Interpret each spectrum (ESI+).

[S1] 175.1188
ion at 60.056, 6655 | ion at 70.065, 9999 C4H8N+ | ion at 72.081, 534 C4H10N+ | ion at 112.087, 859 C5H10N3+ loss of CH5NO2 | ion at 116.070, 6264 C5H10NO2+ (*CCCC(N)C(=O)O) | ion at 130.097, 2334 C5H12N3O+ loss of CH3NO | ion at 157.108, 404 C6H13N4O+ loss of H2O | ion at 158.092, 1980 C6H12N3O2+ loss of NH3 | ion at 175.119, 6498 C6H15N4O2+ precursor
Interpretation: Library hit: Arginine; C6H14N4O2; [M+H]+; N=C(N)NCCCC(N)C(=O)O. RT = 14 s

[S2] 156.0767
ion at 74.097, 768 | ion at 83.060, 393 C4H7N2+ (*Cc1cnc[nH]1) | ion at 93.045, 302 C5H5N2+ loss of CH5NO2 | ion at 95.060, 681 C5H7N2+ loss of CH3NO2 | ion at 110.071, 9999 C5H8N3+ histidine immonium | ion at 111.074, 323 | ion at 130.063, 462 | ion at 156.077, 1532 C6H10N3O2+ precursor
Interpretation: Putatively histidine (C6H9N3O2, [M+H]+): n1c[nH]c(CC(N)C(=O)O)c1. RT = 15 s

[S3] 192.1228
ion at 57.034, 369 C3H5O+ | ion at 60.081, 1927 C3H10N+ | ion at 62.982, 1147 | ion at 73.029, 384 C3H5O2+ | ion at 85.028, 338 C4H5O2+ | ion at 102.091, 7929 C5H12NO+ loss of C3H6O3 | ion at 115.039, 354 C5H7O3+ loss of C3H11NO | ion at 132.102, 319 C6H14NO2+ loss of C2H4O2 | ion at 133.049, 386 C5H9O4+ loss of C3H9N | ion at 174.014, 932 | ion at 174.998, 676 | ion at 192.123, 9999 C8H18NO4+ precursor
Interpretation: Ion formula C8H18NO4+; adduct and structure open. RT = 15 s.
Ranked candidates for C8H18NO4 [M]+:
C[N+](C)(C)CC(O)C(O)C(O)C=O (in silico) (0.10)
C[N+](C)(C)CC1OC(O)C(O)C1O (in silico) (0.05)
none of these (0.85)

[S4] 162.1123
ion at 60.081, 2352 C3H10N+ | ion at 84.044, 168 C4H6NO+ loss of C3H10O2 | ion at 85.028, 754 C4H5O2+ loss of C3H11NO | ion at 102.091, 769 C5H12NO+ loss of C2H4O2 | ion at 103.039, 3152 C4H7O3+ loss of C3H9N | ion at 116.070, 130 C5H10NO2+ loss of C2H6O | ion at 162.112, 9999 C7H16NO3+ precursor
Interpretation: Ion formula C7H16NO3+; adduct and structure open. RT = 16 s

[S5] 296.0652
ion at 86.096, 1492 C5H12N+ | ion at 104.107, 9999 C5H14NO+ choline | ion at 169.986, 645 | ion at 236.992, 2627 C5H11KO6P+ (*CCOP(=O)([O-])OCC(O)CO) | ion at 249.038, 313 | ion at 296.066, 2466 C8H20KNO6P+ precursor
Interpretation: Glycero-3-phosphocholine, C[N+](C)(C)CCOP(=O)([O-])OCC(O)CO; C8H20NO6P, [M+K]+. No standard was run. RT = 16 s.
Ranked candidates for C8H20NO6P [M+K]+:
Glycero-3-phosphocholine, C[N+](C)(C)CCOP(=O)([O-])OCC(O)CO (0.95)
none of these (0.05)

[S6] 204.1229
ion at 60.081, 1560 C3H10N+ protonated trimethylamine | ion at 85.028, 9999 C4H5O2+ acylcarnitine marker | ion at 144.102, 322 C7H14NO2+ loss of C2H4O2 | ion at 145.049, 1348 C6H9O4+ (*CC(CC(=O)O)OC(C)=O) | ion at 204.123, 3051 C9H18NO4+ precursor
Interpretation: Acetylcarnitine, C9H18NO4, [M]+, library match (level 2). SMILES CC(=O)OC(CC(=O)O)C[N+](C)(C)C In shorthand, CAR 2:0. Regioisomers cannot be ruled out by MS2. RT = 17 s

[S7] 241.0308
ion at 74.006, 1246 C2H4NS+ | ion at 74.024, 3977 C2H4NO2+ | ion at 88.039, 342 C3H6NO2+ | ion at 109.076, 440 | ion at 120.011, 8730 C3H6NO2S+ | ion at 122.027, 4538 C3H8NO2S+ | ion at 151.983, 9999 C3H6NO2S2+ loss of C3H7NO2 | ion at 153.999, 896 C3H8NO2S2+ loss of C3H5NO2 | ion at 170.092, 435 | ion at 177.999, 709 C5H8NO2S2+ loss of CH5NO2 | ion at 195.026, 923 C5H11N2O2S2+ loss of CH2O2 | ion at 198.985, 351 | ion at 241.031, 2466 C6H13N2O4S2+ precursor
Interpretation: Cystine, C6H12N2O4S2, [M+H]+, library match (level 2). SMILES NC(CSSCC(N)C(=O)O)C(=O)O No standard was run, so an isomer is possible. RT = 18 s

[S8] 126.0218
ion at 98.984, 1616 | ion at 108.011, 6518 C2H6NO2S+ loss of H2O | ion at 108.995, 298 C2H5O3S+ loss of NH3 | ion at 126.022, 9999 C2H8NO3S+ precursor
Interpretation: Taurine, NCCS(=O)(=O)O; C2H7NO3S, [M+H]+. No standard was run. RT = 18 s.
Ranked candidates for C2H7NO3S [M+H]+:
Taurine, NCCS(=O)(=O)O (0.97)
none of these (0.03)

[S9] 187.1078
ion at 70.065, 9999 C4H8N+ | ion at 72.081, 569 C4H10N+ | ion at 84.044, 998 C4H6NO+ | ion at 88.022, 457 | ion at 94.065, 1730 C6H8N+ loss of C2H7NO3 | ion at 95.049, 496 C6H7O+ loss of C2H8N2O2 | ion at 114.055, 532 C5H8NO2+ loss of C3H7NO | ion at 122.060, 1001 C7H8NO+ loss of CH7NO2 | ion at 127.032, 711 | ion at 140.071, 4135 C7H10NO2+ loss of CH5NO | ion at 141.065, 528 C6H9N2O2+ loss of C2H6O | ion at 141.074, 681 | ion at 154.941, 451 | ion at 168.065, 1409 | ion at 168.957, 433 | ion at 170.063, 978 | ion at 172.952, 483 | ion at 187.108, 1777 C8H15N2O3+ precursor
Interpretation: Likely formula C8H14N2O3 ([M+H]+, ion C8H15N2O3+). Likely class: Carboxylic acids and derivatives. RT = 19 s

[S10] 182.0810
ion at 91.054, 862 C7H7+ loss of C2H5NO3 | ion at 95.049, 339 C6H7O+ loss of C3H5NO2 | ion at 119.049, 2527 C8H7O+ loss of CH5NO2 | ion at 123.044, 4104 C7H7O2+ loss of C2H5NO | ion at 136.076, 9999 C8H10NO+ loss of CH2O2 | ion at 137.079, 321 | ion at 147.044, 1953 C9H7O2+ loss of H2O + NH3 | ion at 165.055, 3667 C9H9O3+ loss of NH3
Interpretation: [M+H]+, C9H11NO3, NC(Cc1ccc(O)cc1)C(=O)O, Tyrosine [level 2] Regioisomers cannot be ruled out by MS2. RT = 20 s

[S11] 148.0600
ion at 84.044, 9999 C4H6NO+ loss of CH2O2 + H2O | ion at 84.081, 1490 | ion at 91.054, 623 | ion at 102.055, 2810 C4H8NO2+ loss of CH2O2 | ion at 119.049, 2651 | ion at 120.052, 537 | ion at 130.050, 2398 C5H8NO3+ loss of H2O | ion at 130.086, 520 | ion at 148.060, 448 C5H10NO4+ precursor
Interpretation: Tentative: glutamic acid (C5H9NO4, [M+H]+), NC(CCC(=O)O)C(=O)O, or a close isomer. RT = 20 s

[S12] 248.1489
ion at 60.081, 1153 C3H10N+ | ion at 85.028, 9999 C4H5O2+ | ion at 86.096, 380 | ion at 87.044, 523 | ion at 103.039, 1711 C4H7O3+ | ion at 144.102, 430 C7H14NO2+ | ion at 145.049, 351 | ion at 150.055, 318 | ion at 189.075, 1446 C8H13O5+ loss of C3H9N | ion at 248.149, 5659 C11H22NO5+ precursor
Interpretation: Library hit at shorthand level: CAR 4:0;O | C11H21NO5 | [M+H]+. Only the carbons, unsaturation and extra oxygens of the chain are known. RT = 20 s

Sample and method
Source: Mus musculus
Instrument: Q Exactive
Material: kidney
Sex: female
Extract: methanol-water (1:1)
Method: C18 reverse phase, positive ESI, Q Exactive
Study: ABX 3D Mouse Plates 17-21
